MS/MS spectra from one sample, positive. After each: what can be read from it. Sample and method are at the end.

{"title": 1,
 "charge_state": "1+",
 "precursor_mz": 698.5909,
 "msms": [[698.5923, 100, "C41H80NO7+ precursor"], [696.6117, 79], [474.3775, 49, "C26H52NO6+"], [236.1479, 42, "C10H22NO5+"], [460.3975, 34, "C26H54NO5+"], [460.3615, 21, "C25H50NO6+"], [458.3817, 20, "C26H52NO5+"], [162.1113, 19, "C7H16NO3+"], [461.4004, 12], [144.1013, 11, "C7H14NO2+"], [446.3826, 10, "C25H52NO5+"], [456.3694, 8, "C26H50NO5+"], [475.3817, 8], [459.3837, 8], [488.3923, 7, "C27H54NO6+"], [472.3972, 7, "C27H54NO5+"], [442.3525, 6, "C25H48NO5+"], [461.3659, 6]]}
Assignment: DGTS or DGTA betaine lipid; DGTS 31:0; C41H79NO7; [M+H]+. Retention 1192 s.

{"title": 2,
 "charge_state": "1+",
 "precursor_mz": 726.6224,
 "msms": [[726.6215, 100, "C43H84NO7+ precursor"], [724.6069, 79], [474.3779, 57, "C26H52NO6+"], [236.1481, 56, "C10H22NO5+"], [488.3928, 47, "C27H54NO6+"], [486.3777, 26, "C27H52NO6+"], [475.3805, 17], [456.3672, 12, "C26H50NO5+"], [144.1013, 12, "C7H14NO2+"], [489.3975, 11], [162.1117, 8, "C7H16NO3+"], [470.3828, 8, "C27H52NO5+"], [487.3805, 7], [468.3684, 5, "C27H50NO5+"], [237.1518, 5], [475.4152, 4], [184.0725, 4], [457.3701, 4], [460.3601, 3], [500.3925, 3], [476.3850, 3], [469.3717, 2]]}
Assignment: DGTS or DGTA betaine lipid; DGTS 33:0; C43H83NO7; [M+H]+. Sum composition; the individual chains are not resolved. Retention 1211 s.

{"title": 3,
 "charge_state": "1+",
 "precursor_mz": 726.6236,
 "msms": [[726.6222, 100, "C43H84NO7+ precursor"], [488.3930, 38, "C27H54NO6+"], [474.3773, 21, "C26H52NO6+"], [236.1481, 21, "C10H22NO5+"], [489.3963, 11], [724.6067, 10], [502.4087, 7, "C28H56NO6+"], [475.3811, 6], [470.3823, 6, "C27H52NO5+"], [456.3673, 5, "C26H50NO5+"], [144.1010, 4, "C7H14NO2+"], [460.3624, 3, "C25H50NO6+"], [486.3774, 3, "C27H52NO6+"], [162.1117, 2, "C7H16NO3+"], [237.1517, 2], [503.4125, 2], [490.4001, 2], [471.3855, 2], [457.3706, 1], [476.3838, 1], [461.3644, 1], [484.3988, 1]]}
Assignment: Level 3: DGTS 33:0 | C43H83NO7 | [M+H]+. Retention 1243 s.

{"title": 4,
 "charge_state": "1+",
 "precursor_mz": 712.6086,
 "msms": [[712.6070, 100, "C42H82NO7+ precursor"], [474.3780, 41, "C26H52NO6+"], [236.1480, 33, "C10H22NO5+"], [710.6340, 26], [488.3938, 21, "C27H54NO6+"], [162.1116, 20, "C7H16NO3+"], [144.1009, 15, "C7H14NO2+"], [475.3830, 11], [460.3626, 10, "C25H50NO6+"], [456.3673, 9, "C26H50NO5+"], [489.3968, 7], [237.1511, 4], [606.5799, 4, "C39H76NO3+"], [442.3522, 3, "C25H48NO5+"], [470.3816, 3, "C27H52NO5+"], [457.3713, 3], [472.3987, 3, "C27H54NO5+"], [476.3839, 3], [473.3987, 2]]}
Assignment: [M+H]+ of DGTS 32:0, C42H81NO7 (rule-based lipid annotation). Sum composition; the individual chains are not resolved. Retention 1230 s.

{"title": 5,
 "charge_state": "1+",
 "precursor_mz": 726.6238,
 "msms": [[726.6223, 100, "C43H84NO7+ precursor"], [488.3934, 46, "C27H54NO6+"], [474.3778, 35, "C26H52NO6+"], [724.6072, 33], [236.1483, 32, "C10H22NO5+"], [489.3969, 14], [486.3785, 11, "C27H52NO6+"], [475.3817, 9], [456.3672, 8, "C26H50NO5+"], [470.3827, 7, "C27H52NO5+"], [144.1012, 6, "C7H14NO2+"], [502.4087, 4, "C28H56NO6+"], [162.1120, 4, "C7H16NO3+"], [237.1517, 4], [487.3824, 3], [460.3621, 3, "C25H50NO6+"], [457.3690, 2], [490.3995, 2], [200.1271, 2], [468.3659, 2], [471.3865, 2], [476.3829, 1]]}
Assignment: Level 3: DGTS 33:0 | C43H83NO7 | [M+H]+. Retention 1229 s.

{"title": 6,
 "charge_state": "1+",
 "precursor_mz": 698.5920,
 "msms": [[698.5906, 100, "C41H80NO7+ precursor"], [696.6125, 50], [474.3770, 48, "C26H52NO6+"], [236.1480, 35, "C10H22NO5+"], [460.3972, 21, "C26H54NO5+"], [460.3618, 18, "C25H50NO6+"], [458.3815, 15, "C26H52NO5+"], [475.3800, 11], [162.1112, 10, "C7H16NO3+"], [144.1007, 9, "C7H14NO2+"], [456.3669, 7, "C26H50NO5+"], [446.3826, 6, "C25H52NO5+"], [488.3930, 6, "C27H54NO6+"], [461.4006, 6], [442.3490, 5, "C25H48NO5+"], [459.3838, 5], [461.3665, 4], [237.1512, 4]]}
Assignment: Fragments are those of a DGTS or DGTA betaine lipid. Mass fits DGTS 31:0, C41H79NO7, as [M+H]+. Retention 1190 s.

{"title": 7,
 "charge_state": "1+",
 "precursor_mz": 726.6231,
 "msms": [[726.6226, 100, "C43H84NO7+ precursor"], [488.3937, 45, "C27H54NO6+"], [236.1482, 34, "C10H22NO5+"], [474.3781, 34, "C26H52NO6+"], [724.6075, 32], [489.3970, 15], [486.3781, 12, "C27H52NO6+"], [475.3802, 10], [456.3678, 8, "C26H50NO5+"], [470.3829, 7, "C27H52NO5+"], [144.1012, 7, "C7H14NO2+"], [162.1115, 4, "C7H16NO3+"], [237.1512, 4], [487.3820, 3], [502.4106, 3, "C28H56NO6+"], [460.3621, 3, "C25H50NO6+"], [457.3701, 2], [468.3676, 2, "C27H50NO5+"], [490.4005, 2], [471.3867, 2], [476.3854, 2], [200.1268, 1]]}
Assignment: Lipid: DGTS 33:0 (C43H83NO7, [M+H]+). Retention 1229 s.

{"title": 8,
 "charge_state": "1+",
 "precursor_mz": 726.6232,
 "msms": [[726.6223, 100, "C43H84NO7+ precursor"], [488.3930, 38, "C27H54NO6+"], [236.1482, 21, "C10H22NO5+"], [474.3776, 21, "C26H52NO6+"], [489.3962, 11], [724.6066, 9], [502.4087, 7, "C28H56NO6+"], [475.3810, 6], [470.3828, 6, "C27H52NO5+"], [456.3672, 5, "C26H50NO5+"], [144.1011, 4, "C7H14NO2+"], [460.3618, 3, "C25H50NO6+"], [486.3778, 2, "C27H52NO6+"], [237.1516, 2], [162.1117, 2, "C7H16NO3+"], [503.4125, 2], [490.3995, 2], [471.3868, 2], [457.3709, 1], [484.3981, 1], [476.3838, 1], [442.3522, 1]]}
Assignment: Fragments are those of a DGTS or DGTA betaine lipid. Mass fits DGTS 33:0, C43H83NO7, as [M+H]+. Sum composition; the individual chains are not resolved. Retention 1245 s.

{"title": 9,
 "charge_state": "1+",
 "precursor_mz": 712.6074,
 "msms": [[712.6073, 100, "C42H82NO7+ precursor"], [474.3780, 48, "C26H52NO6+"], [236.1484, 33, "C10H22NO5+"], [710.6323, 28], [488.3928, 23, "C27H54NO6+"], [162.1117, 21, "C7H16NO3+"], [144.1015, 17, "C7H14NO2+"], [475.3831, 11], [456.3685, 10, "C26H50NO5+"], [460.3622, 9, "C25H50NO6+"], [489.3956, 6], [460.3965, 6, "C26H54NO5+"], [472.3989, 5, "C27H54NO5+"], [470.3843, 4, "C27H52NO5+"], [606.5804, 4, "C39H76NO3+"], [237.1515, 4], [130.0860, 3, "C6H12NO2+"], [442.3516, 3, "C25H48NO5+"], [461.3672, 3], [502.4090, 3, "C28H56NO6+"], [667.6713, 2]]}
Assignment: Level 3: DGTS 32:0 | C42H81NO7 | [M+H]+. Retention 1230 s.

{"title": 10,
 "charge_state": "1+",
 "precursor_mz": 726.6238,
 "msms": [[726.6222, 100, "C43H84NO7+ precursor"], [488.3932, 45, "C27H54NO6+"], [474.3777, 34, "C26H52NO6+"], [236.1485, 31, "C10H22NO5+"], [724.6072, 30], [489.3969, 13], [486.3775, 12, "C27H52NO6+"], [475.3810, 10], [456.3676, 7, "C26H50NO5+"], [144.1012, 7, "C7H14NO2+"], [470.3834, 6, "C27H52NO5+"], [162.1117, 4, "C7H16NO3+"], [502.4081, 4, "C28H56NO6+"], [237.1518, 3], [487.3804, 3], [457.3711, 3], [468.3667, 2, "C27H50NO5+"], [490.4000, 2], [460.3635, 2, "C25H50NO6+"], [476.3833, 2], [471.3865, 2], [200.1272, 1]]}
Assignment: [M+H]+ of DGTS 33:0, C43H83NO7 (rule-based lipid annotation). Sum composition; the individual chains are not resolved. Retention 1228 s.

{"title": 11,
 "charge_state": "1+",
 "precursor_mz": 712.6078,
 "msms": [[712.6066, 100, "C42H82NO7+ precursor"], [474.3773, 36, "C26H52NO6+"], [488.3927, 31, "C27H54NO6+"], [236.1481, 30, "C10H22NO5+"], [460.3620, 14, "C25H50NO6+"], [710.6370, 11], [475.3809, 10], [489.3965, 9], [162.1114, 8, "C7H16NO3+"], [144.1010, 7, "C7H14NO2+"], [456.3672, 7, "C26H50NO5+"], [470.3829, 4, "C27H52NO5+"], [442.3513, 4, "C25H48NO5+"], [461.3659, 4], [237.1515, 3], [457.3700, 2], [476.3828, 2], [490.3988, 1], [502.4090, 1], [443.3546, 1], [130.0852, 1], [471.3865, 1]]}
Assignment: DGTS 32:0, C42H81NO7, [M+H]+; DGTS or DGTA betaine lipid by its class-specific fragments. Retention 1213 s.

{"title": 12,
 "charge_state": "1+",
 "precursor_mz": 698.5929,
 "msms": [[698.5914, 100, "C41H80NO7+ precursor"], [696.6115, 84], [474.3773, 50, "C26H52NO6+"], [460.3975, 48, "C26H54NO5+"], [236.1483, 47, "C10H22NO5+"], [458.3820, 27, "C26H52NO5+"], [460.3626, 23, "C25H50NO6+"], [144.1007, 20, "C7H14NO2+"], [162.1112, 19, "C7H16NO3+"], [475.3797, 14], [461.4009, 14], [459.3832, 13], [446.3801, 10, "C25H52NO5+"], [456.3675, 10, "C26H50NO5+"], [442.3500, 9, "C25H48NO5+"], [472.3984, 8, "C27H54NO5+"], [488.3942, 8, "C27H54NO6+"], [461.3717, 6], [237.1523, 6]]}
Assignment: [M+H]+ of DGTS 31:0, C41H79NO7 (rule-based lipid annotation). Retention 1193 s.

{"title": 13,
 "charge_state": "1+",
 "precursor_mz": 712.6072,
 "msms": [[712.6061, 100, "C42H82NO7+ precursor"], [474.3770, 70, "C26H52NO6+"], [236.1483, 30, "C10H22NO5+"], [475.3806, 20], [456.3672, 11, "C26H50NO5+"], [710.5912, 7], [144.1008, 6, "C7H14NO2+"], [488.3929, 5, "C27H54NO6+"], [460.3615, 5, "C25H50NO6+"], [457.3712, 4], [476.3831, 4], [162.1112, 4, "C7H16NO3+"], [237.1516, 4], [486.3784, 2], [489.3963, 2], [442.3514, 1], [200.1267, 1], [461.3663, 1], [470.3828, 1]]}
Assignment: [M+H]+ of DGTS 32:0, C42H81NO7 (rule-based lipid annotation). Only the total of carbons and double bonds is known. Retention 1181 s.

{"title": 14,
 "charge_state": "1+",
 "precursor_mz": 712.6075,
 "msms": [[712.6075, 100, "C42H82NO7+ precursor"], [474.3780, 39, "C26H52NO6+"], [236.1485, 32, "C10H22NO5+"], [710.6334, 23], [488.3941, 21, "C27H54NO6+"], [162.1117, 20, "C7H16NO3+"], [144.1010, 15, "C7H14NO2+"], [475.3810, 13], [460.3622, 10, "C25H50NO6+"], [456.3670, 7, "C26H50NO5+"], [489.3979, 6], [472.3978, 4, "C27H54NO5+"], [460.3980, 4, "C26H54NO5+"], [237.1517, 4], [470.3808, 4, "C27H52NO5+"], [442.3517, 3, "C25H48NO5+"], [457.3706, 3], [473.3955, 3], [461.3659, 3], [459.4147, 2], [606.5828, 2, "C39H76NO3+"]]}
Assignment: DGTS 32:0, C42H81NO7, [M+H]+; DGTS or DGTA betaine lipid by its class-specific fragments. Retention 1229 s.

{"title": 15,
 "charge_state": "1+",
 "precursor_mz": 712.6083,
 "msms": [[712.6060, 100, "C42H82NO7+ precursor"], [474.3772, 64, "C26H52NO6+"], [236.1478, 32, "C10H22NO5+"], [475.3804, 18], [456.3667, 11, "C26H50NO5+"], [710.5913, 10], [488.3928, 9, "C27H54NO6+"], [460.3620, 8, "C25H50NO6+"], [144.1010, 7, "C7H14NO2+"], [457.3697, 4], [162.1115, 4, "C7H16NO3+"], [237.1518, 3], [486.3772, 3, "C27H52NO6+"], [489.3957, 3], [476.3834, 3], [461.3677, 2], [442.3510, 2], [470.3815, 2], [200.1277, 1], [502.4109, 1], [472.3615, 1]]}
Assignment: DGTS or DGTA betaine lipid; DGTS 32:0; C42H81NO7; [M+H]+. Retention 1184 s.

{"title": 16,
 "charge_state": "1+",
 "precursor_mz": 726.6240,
 "msms": [[726.6221, 100, "C43H84NO7+ precursor"], [724.6072, 75], [474.3778, 58, "C26H52NO6+"], [488.3930, 46, "C27H54NO6+"], [236.1480, 44, "C10H22NO5+"], [486.3775, 24, "C27H52NO6+"], [475.3816, 15], [489.3966, 13], [456.3672, 12, "C26H50NO5+"], [144.1017, 10, "C7H14NO2+"], [470.3820, 9, "C27H52NO5+"], [487.3811, 8], [162.1120, 7, "C7H16NO3+"], [468.3671, 6, "C27H50NO5+"], [237.1513, 5], [184.0719, 3], [476.3830, 3], [500.3929, 3], [200.1273, 3], [490.3987, 3], [457.3715, 2], [471.3879, 2]]}
Assignment: DGTS 33:0, C43H83NO7, [M+H]+; DGTS or DGTA betaine lipid by its class-specific fragments. Only the total of carbons and double bonds is known. Retention 1212 s.

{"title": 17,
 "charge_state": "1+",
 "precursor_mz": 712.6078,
 "msms": [[712.6065, 100, "C42H82NO7+ precursor"], [474.3770, 33, "C26H52NO6+"], [236.1480, 30, "C10H22NO5+"], [488.3932, 28, "C27H54NO6+"], [460.3616, 13, "C25H50NO6+"], [710.6356, 11], [475.3806, 10], [489.3972, 7], [144.1009, 7, "C7H14NO2+"], [162.1115, 7, "C7H16NO3+"], [456.3665, 6, "C26H50NO5+"], [470.3823, 4, "C27H52NO5+"], [442.3510, 4, "C25H48NO5+"], [461.3653, 4], [237.1514, 3], [457.3707, 2], [471.3857, 1], [490.4003, 1], [476.3839, 1], [502.4094, 1], [130.0859, 1], [200.1275, 1]]}
Assignment: DGTS 32:0, C42H81NO7, [M+H]+; DGTS or DGTA betaine lipid by its class-specific fragments. Only the total of carbons and double bonds is known. Retention 1214 s.

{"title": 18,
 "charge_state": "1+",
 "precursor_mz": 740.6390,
 "msms": [[740.6385, 100, "C44H86NO7+ precursor"], [502.4089, 37, "C28H56NO6+"], [738.6230, 31], [236.1483, 25, "C10H22NO5+"], [474.3780, 19, "C26H52NO6+"], [488.3927, 14, "C27H54NO6+"], [503.4127, 11], [488.4287, 9, "C28H58NO5+"], [144.1013, 7, "C7H14NO2+"], [474.4110, 6, "C27H56NO5+"], [456.3677, 6, "C26H50NO5+"], [475.3809, 5], [500.3934, 5, "C28H54NO6+"], [486.3779, 5, "C27H52NO6+"], [162.1117, 5, "C7H16NO3+"], [484.3986, 4, "C28H54NO5+"], [489.3966, 4], [489.4328, 3], [237.1519, 3], [470.3831, 2, "C27H52NO5+"], [737.6722, 2], [487.3804, 2]]}
Assignment: Lipid: DGTS 34:0 (C44H85NO7, [M+H]+). Retention 1274 s.

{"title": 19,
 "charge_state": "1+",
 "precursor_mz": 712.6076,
 "msms": [[712.6062, 100, "C42H82NO7+ precursor"], [474.3769, 73, "C26H52NO6+"], [236.1479, 33, "C10H22NO5+"], [475.3805, 18], [456.3672, 14, "C26H50NO5+"], [710.5909, 9], [488.3928, 7, "C27H54NO6+"], [144.1010, 7, "C7H14NO2+"], [460.3622, 6, "C25H50NO6+"], [457.3704, 4], [476.3837, 3], [162.1113, 3, "C7H16NO3+"], [237.1514, 3], [461.3644, 3], [489.3976, 2], [486.3760, 2], [442.3523, 2], [470.3845, 1], [472.3621, 1], [200.1263, 1], [502.4099, 1]]}
Assignment: Level 3: DGTS 32:0 | C42H81NO7 | [M+H]+. Retention 1182 s.

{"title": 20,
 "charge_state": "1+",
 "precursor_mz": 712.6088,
 "msms": [[712.6075, 100, "C42H82NO7+ precursor"], [710.6290, 77], [474.3780, 44, "C26H52NO6+"], [474.4114, 32, "C27H56NO5+"], [236.1483, 31, "C10H22NO5+"], [162.1111, 26, "C7H16NO3+"], [472.3975, 17, "C27H54NO5+"], [488.3926, 17, "C27H54NO6+"], [144.1018, 16, "C7H14NO2+"], [475.3808, 13], [475.4162, 11], [460.3987, 10, "C26H54NO5+"], [456.3672, 9, "C26H50NO5+"], [460.3622, 6, "C25H50NO6+"], [486.4146, 6, "C28H56NO5+"], [473.3987, 6], [709.5554, 5], [606.5803, 5, "C39H76NO3+"], [502.4064, 5, "C28H56NO6+"], [461.3976, 5]]}
Assignment: [M+H]+ of DGTS 32:0, C42H81NO7 (rule-based lipid annotation). Retention 1242 s.

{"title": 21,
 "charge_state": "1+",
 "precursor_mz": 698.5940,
 "msms": [[698.5909, 100, "C41H80NO7+ precursor"], [474.3787, 49, "C26H52NO6+"], [236.1482, 46, "C10H22NO5+"], [460.3618, 23, "C25H50NO6+"], [162.1115, 16, "C7H16NO3+"], [144.1011, 14, "C7H14NO2+"], [488.3944, 14, "C27H54NO6+"], [696.6194, 13], [475.3808, 12], [456.3665, 9, "C26H50NO5+"], [446.3448, 7, "C24H48NO6+"], [461.3656, 7], [237.1515, 7], [234.1320, 6, "C10H20NO5+"]]}
Assignment: Lipid: DGTS 31:0 (C41H79NO7, [M+H]+). Retention 1176 s.

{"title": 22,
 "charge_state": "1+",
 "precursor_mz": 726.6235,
 "msms": [[726.6221, 100, "C43H84NO7+ precursor"], [488.3928, 47, "C27H54NO6+"], [474.3776, 35, "C26H52NO6+"], [724.6066, 33], [236.1481, 30, "C10H22NO5+"], [489.3967, 14], [486.3780, 11, "C27H52NO6+"], [475.3814, 10], [456.3675, 8, "C26H50NO5+"], [470.3824, 7, "C27H52NO5+"], [144.1010, 6, "C7H14NO2+"], [162.1114, 4, "C7H16NO3+"], [502.4085, 4, "C28H56NO6+"], [487.3802, 3], [237.1515, 3], [468.3669, 2, "C27H50NO5+"], [457.3690, 2], [460.3611, 2, "C25H50NO6+"], [471.3859, 2], [490.3998, 2], [476.3845, 2], [200.1275, 1]]}
Assignment: Level 3: DGTS 33:0 | C43H83NO7 | [M+H]+. Retention 1227 s.

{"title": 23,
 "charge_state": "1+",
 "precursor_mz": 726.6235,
 "msms": [[726.6231, 100, "C43H84NO7+ precursor"], [724.6067, 90], [474.3778, 54, "C26H52NO6+"], [236.1482, 51, "C10H22NO5+"], [488.3929, 47, "C27H54NO6+"], [486.3785, 25, "C27H52NO6+"], [474.4121, 23, "C27H56NO5+"], [475.3811, 19], [489.3968, 13], [456.3689, 11, "C26H50NO5+"], [144.1012, 10, "C7H14NO2+"], [162.1116, 10, "C7H16NO3+"], [487.3808, 7], [475.4153, 7], [237.1515, 6], [184.0728, 6], [468.3695, 6, "C27H50NO5+"], [470.3819, 6, "C27H52NO5+"], [460.3604, 5, "C25H50NO6+"], [500.3941, 4, "C28H54NO6+"]]}
Assignment: DGTS or DGTA betaine lipid; DGTS 33:0; C43H83NO7; [M+H]+. Retention 1208 s.

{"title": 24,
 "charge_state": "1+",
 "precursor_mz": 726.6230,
 "msms": [[726.6219, 100, "C43H84NO7+ precursor"], [488.3929, 46, "C27H54NO6+"], [474.3776, 38, "C26H52NO6+"], [236.1480, 33, "C10H22NO5+"], [724.6068, 31], [489.3964, 13], [475.3808, 11], [486.3781, 11, "C27H52NO6+"], [456.3671, 8, "C26H50NO5+"], [470.3827, 7, "C27H52NO5+"], [144.1013, 6, "C7H14NO2+"], [162.1115, 4, "C7H16NO3+"], [502.4084, 3, "C28H56NO6+"], [487.3816, 3], [237.1514, 3], [457.3710, 3], [460.3608, 3, "C25H50NO6+"], [468.3676, 2, "C27H50NO5+"], [490.4004, 2], [471.3863, 2], [476.3826, 2], [200.1265, 1]]}
Assignment: [M+H]+ of DGTS 33:0, C43H83NO7 (rule-based lipid annotation). Retention 1226 s.

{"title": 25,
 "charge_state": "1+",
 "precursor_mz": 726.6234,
 "msms": [[726.6223, 100, "C43H84NO7+ precursor"], [724.6069, 84], [474.3773, 61, "C26H52NO6+"], [236.1482, 48, "C10H22NO5+"], [488.3928, 44, "C27H54NO6+"], [486.3779, 26, "C27H52NO6+"], [475.3800, 17], [489.3959, 15], [456.3663, 13, "C26H50NO5+"], [144.1013, 10, "C7H14NO2+"], [162.1120, 8, "C7H16NO3+"], [487.3820, 7], [470.3831, 7, "C27H52NO5+"], [468.3679, 5, "C27H50NO5+"], [457.3708, 4], [500.3934, 4, "C28H54NO6+"], [237.1511, 4], [184.0718, 4], [476.3837, 3], [460.3647, 3]]}
Assignment: Level 3: DGTS 33:0 | C43H83NO7 | [M+H]+. Retention 1210 s.

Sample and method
Source: Corallistidae (sponge)
Run details: setting: Solomon Islands; material: frozen sponge tissue; method: C18 reversed phase, positive ESI, Bruker ImpactII Qq-TOF; extract: dichloromethane-methanol (1:1)
Title: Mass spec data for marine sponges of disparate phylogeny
